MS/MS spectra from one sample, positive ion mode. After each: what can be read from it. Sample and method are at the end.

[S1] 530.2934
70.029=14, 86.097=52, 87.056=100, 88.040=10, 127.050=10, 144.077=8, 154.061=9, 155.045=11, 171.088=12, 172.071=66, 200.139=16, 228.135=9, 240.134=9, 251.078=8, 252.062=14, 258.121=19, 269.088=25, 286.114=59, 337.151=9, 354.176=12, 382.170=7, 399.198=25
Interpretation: Likely formula C22H39N7O8 ([M+H]+, ion C22H40N7O8+). Class: Polypeptides. RT 2.7 min.
Annotated peaks: 70.029 = C3H4NO+; 86.097 = C5H12N+; 87.056 = C3H7N2O+; 88.040 = C3H6NO2+; 127.050 = C5H7N2O2+; 144.077 = C5H10N3O2+; 154.061 = C6H8N3O2+; 155.045 = C6H7N2O3+; 171.088 = C6H11N4O2+; 172.071 = C6H10N3O3+; 200.139 = C9H18N3O2+; 228.135 = C10H18N3O3+; 240.134 = C11H18N3O3+; 251.078 = C10H11N4O4+; 252.062 = C10H10N3O5+; 258.121 = C9H16N5O4+; 269.088 = C10H13N4O5+; 286.114 = C10H16N5O5+; 337.151 = C15H21N4O5+; 382.170 = C11H24N7O8+

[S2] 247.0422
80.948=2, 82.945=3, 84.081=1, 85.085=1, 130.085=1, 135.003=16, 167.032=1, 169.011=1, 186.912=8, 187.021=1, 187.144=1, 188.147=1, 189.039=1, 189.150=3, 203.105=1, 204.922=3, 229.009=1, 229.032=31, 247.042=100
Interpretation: Likely formula C7H12O8 ([M+Na]+, ion C7H12NaO8+). RT 0.3 min.
Annotated peaks: 169.011 = C5H6NaO5+ (loss of C2H6O3); 189.039 = C7H9O6+ (loss of H3NaO2); 229.032 = C7H10NaO7+ (loss of H2O); 247.042 = C7H12NaO8+ (precursor)
Chance of each structure for C7H12O8 [M+Na]+: 0.08 2,3-dihydroxy-3-(3,4,5-trihydroxyoxolan-2-yl)propanoic acid, O=C(O)C(O)C(O)C1OC(O)C(O)C1O; 0.07 2,3,4,5,6-pentahydroxy-7-oxoheptanoic acid, O=CC(O)C(O)C(O)C(O)C(O)C(=O)O; 0.07 2,3,4,5-tetrahydroxyheptanedioic acid, O=C(O)CC(O)C(O)C(O)C(O)C(=O)O; 0.78 none of these

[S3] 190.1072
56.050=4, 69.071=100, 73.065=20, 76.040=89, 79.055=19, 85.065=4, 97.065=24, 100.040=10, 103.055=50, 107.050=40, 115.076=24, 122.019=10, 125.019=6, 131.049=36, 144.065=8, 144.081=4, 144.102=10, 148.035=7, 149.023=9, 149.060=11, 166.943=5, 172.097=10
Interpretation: The ion is C8H16NO4+. Class: Carboxylic acids and derivatives. RT 0.5 min.
Annotated peaks: 56.050 = C3H6N+; 69.071 = C5H9+; 73.065 = C4H9O+; 76.040 = C2H6NO2+; 79.055 = C6H7+; 85.065 = C5H9O+; 97.065 = C6H9O+ (loss of C2H7NO3); 100.040 = C4H6NO2+ (loss of C4H10O2); 107.050 = C7H7O+ (loss of CH9NO3); 115.076 = C6H11O2+ (loss of C2H5NO2); 144.065 = C6H10NO3+ (loss of C2H6O); 144.102 = C7H14NO2+ (loss of CH2O2); 172.097 = C8H14NO3+ (loss of H2O)

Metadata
Organism: Mus musculus
Acquired on: Q Exactive
Preparation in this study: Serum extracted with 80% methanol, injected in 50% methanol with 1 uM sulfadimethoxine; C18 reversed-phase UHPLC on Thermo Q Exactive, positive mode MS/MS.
Sample metadata: treatment: LCMV infection (lymphocytic choriomeningitis virus); method: C18 RP UHPLC, Q Exactive, positive mode; material: blood serum; extract: 80% methanol
Study: Lab Serum Samples 11122019
Tags: Mouse, serum
Repository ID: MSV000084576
